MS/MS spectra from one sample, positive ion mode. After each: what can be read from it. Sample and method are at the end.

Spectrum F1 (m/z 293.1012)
m/z 69.0335; I=3.51 = C4H5O+ | 81.0694; I=2.61 | 95.0850; I=2.32 | 102.0910; I=2.72 | 123.1162; I=2.88 | 193.1381; I=3.90 | 197.0596; I=2.48 | 198.0672; I=2.14 | 201.0909; I=6.62 = C13H13O2+ loss of C2H4O4 | 202.1074; I=4.70 | 203.1065; I=2.70 = C13H15O2+ loss of C2H2O4 | 204.0083; I=7.37 | 211.0754; I=3.53 = C14H11O2+ loss of CH6O4 | 213.0904; I=5.34 = C14H13O2+ loss of CH4O4 | 228.9128; I=3.66 | 229.0859; I=20.36 = C14H13O3+ loss of CH2O2 + H2O | 230.0885; I=2.22 | 231.1008; I=4.49 = C14H15O3+ loss of CH2O3 | 239.0699; I=5.04 = C15H11O3+ loss of 3 H2O | 246.9237; I=2.17 | 247.0960; I=2.78 | 257.0804; I=100.00 = C15H13O4+ loss of 2 H2O | 258.0837; I=9.94 | 275.0909; I=33.91 = C15H15O5+ loss of H2O | 276.0938; I=3.28 | 288.0526; I=2.22 | 293.1045; I=8.22 = C15H17O6+ (precursor)
-> Formula C15H16O6, ion [M+H]+. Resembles Altenuene (COc1cc(O)c2c(c1)C1=CC(O)C(O)CC1(C)OC2=O) but not peak for peak; possibly an isomer. (Organoheterocyclic compounds > Benzopyrans). Retention time: 2.4 min.

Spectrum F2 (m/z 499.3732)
m/z 76.0757; I=2.22 | 81.0697; I=3.90 = C6H9+ | 84.0806; I=6.62 = C5H10N+ | 102.0912; I=77.25 = C5H12NO+ | 116.1068; I=95.95 = C6H14NO+ | 117.1103; I=3.82 | 123.1166; I=16.19 = C9H15+ | 128.1068; I=4.27 = C7H14NO+ | 142.1224; I=4.83 = C8H16NO+ | 184.1693; I=5.22 = C11H22NO+ | 198.1847; I=3.23 | 302.1954; I=7.40 = C15H28NO5+ | 316.2095; I=3.84 | 499.3730; I=100.00 = C27H51N2O6+ (precursor)
-> Likely formula C27H50N2O6 ([M+H]+, ion C27H51N2O6+). Confidence 0.97. Retention time: 2.5 min.

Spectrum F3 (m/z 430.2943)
m/z 105.0696; I=2.08 = C8H9+ | 119.0854; I=3.78 = C9H11+ | 143.0851; I=2.06 = C11H11+ | 145.1004; I=3.88 = C11H13+ | 147.1167; I=4.16 = C11H15+ | 161.1317; I=8.14 = C12H17+ | 163.1477; I=5.48 = C12H19+ | 170.1172; I=28.15 = C9H16NO2+ (*c1c(O)c(C(C)CC)n(C)c1O) | 171.1178; I=4.19 | 182.1174; I=19.64 = C10H16NO2+ | 196.0967; I=6.04 = C10H14NO3+ (*C(=O)c1c(O)c(C(C)CC)n(C)c1O) | 196.1333; I=6.49 = C11H18NO2+ | 213.1635; I=2.18 = C16H21+ | 214.1069; I=100.00 = C10H16NO4+ | 215.1098; I=4.38 | 217.1948; I=2.07 = C16H25+ | 224.1645; I=3.89 = C13H22NO2+ | 225.1632; I=3.54 = C17H21+ | 231.1730; I=4.00 = C16H23O+ | 243.1731; I=3.01 = C17H23O+ | 261.1862; I=3.53 | 271.2055; I=3.51 | 316.2266; I=5.39 = C20H30NO2+ | 340.2258; I=10.84 = C22H30NO2+ loss of C4H10O2 | 355.2136; I=3.52 | 358.2370; I=15.58 = C22H32NO3+ (*C1C=CC2CC(C)CC(C)C2C1C(=O)c1c(O)c(C(C)CC)n(C)c1O) | 384.2913; I=3.16 | 388.2827; I=2.09 = C24H38NO3+ loss of C2H2O | 394.2728; I=13.75 = C26H36NO2+ loss of 2 H2O | 412.2837; I=64.06 = C26H38NO3+ loss of H2O | 413.2871; I=13.02 | 430.2934; I=15.20 = C26H40NO4+ (precursor)
-> Level 2: C26H39NO4 | [M+H]+ | c1(O)c(C(=O)C2C3C(C)CC(C)CC3C=CC2C2(C)OC2C)c(O)c(C(C)CC)n1C. Retention time: 2.4 min.

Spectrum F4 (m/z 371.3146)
m/z 55.0544; I=8.03 = C4H7+ | 57.0701; I=18.40 = C4H9+ | 69.0697; I=3.49 = C5H9+ | 71.0855; I=25.68 = C5H11+ | 83.0490; I=5.55 | 97.1011; I=15.34 | 101.0596; I=46.44 = C5H9O2+ | 111.0439; I=43.85 = C6H7O2+ | 123.0801; I=5.87 | 129.0544; I=79.30 = C6H9O3+ | 141.0655; I=5.01 | 147.0649; I=100.00 = C6H11O4+ | 148.0682; I=3.46 | 165.1270; I=3.14 | 186.0755; I=2.96 | 282.1693; I=3.35 | 300.1785; I=3.63
-> Tentative: Di(2-ethylhexyl) adipate (C22H42O4, [M+H]+), CCCCC(CC)COC(=O)CCCCC(=O)OCC(CC)CCCC, or a close isomer. Compound class: Lipids and lipid-like molecules > Fatty Acyls. Retention time: 2.5 min.

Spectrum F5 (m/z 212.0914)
m/z 57.0701; I=23.00 = C4H9+ | 70.0651; I=4.09 = C4H8N+ | 85.0646; I=4.03 = C5H9O+ | 128.0340; I=2.92 | 136.0755; I=9.17 = C8H10NO+ loss of C2H4O3 | 151.0727; I=4.17 | 152.0702; I=4.20 = C8H10NO2+ loss of C2H4O2 | 165.0179; I=7.08 | 166.0858; I=3.29 | 170.0808; I=100.00 = C8H12NO3+ loss of C2H2O | 170.1149; I=2.11 | 171.0845; I=3.68 | 194.0809; I=5.54 = C10H12NO3+ loss of H2O | 212.0914; I=9.78 = C10H14NO4+ (precursor)
-> Likely formula C10H13NO4 ([M+H]+, ion C10H14NO4+). Confidence 0.81. Retention time: 2.5 min.

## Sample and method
Species: Alternaria
Instrument: Q Exactive
Method: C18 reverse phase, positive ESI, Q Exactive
Time: 3 weeks
Material: fungal culture extract
Extract: ethyl acetate
Title: Chemical and Genetic Fungal Diversity
Keywords: LCMS, ALTERNARIA
MassIVE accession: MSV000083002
